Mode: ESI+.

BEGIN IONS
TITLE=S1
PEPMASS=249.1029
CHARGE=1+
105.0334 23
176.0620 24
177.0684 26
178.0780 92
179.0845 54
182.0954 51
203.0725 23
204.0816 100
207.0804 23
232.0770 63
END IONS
Likely formula C16H12N2O ([M+H]+, ion C16H13N2O+). Retention time: 243 s.
Ranked candidates for C16H12N2O [M+H]+: 2-cyano-3,3-diphenylprop-2-enamide, N#CC(C(N)=O)=C(c1ccccc1)c1ccccc1: 49%; 5-imino-3,4-diphenylpyrrol-2-one, N=C1NC(=O)C(c2ccccc2)=C1c1ccccc1: 4%; N=C1OC(=N)C(c2ccccc2)=C1c1ccccc1 (in silico): 3%; none of these: 44%
Peak formulas, by exact mass: 105.0334 = C7H5O+; 176.0620 = C14H8+•; 178.0780 = C14H10+•; 179.0845 = C14H11+; 182.0954 = C13H12N+; 203.0725 = C15H9N+•; 204.0816 = C15H10N+; 207.0804 = C15H11O+; 232.0770 = C16H10NO+

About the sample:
Species: Homo sapiens
MS platform: maXis
Study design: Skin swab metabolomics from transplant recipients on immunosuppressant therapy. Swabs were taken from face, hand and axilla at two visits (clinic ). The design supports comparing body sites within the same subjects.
Sample: clinical group: transplant recipients, chronic illness; material: face skin swab; method: reverse phase C18, ESI positive, maXis Impact HD; treatment: immunosuppressant therapy after organ transplant; time: clinic visit; extract: methanol 100%; side: Left
Data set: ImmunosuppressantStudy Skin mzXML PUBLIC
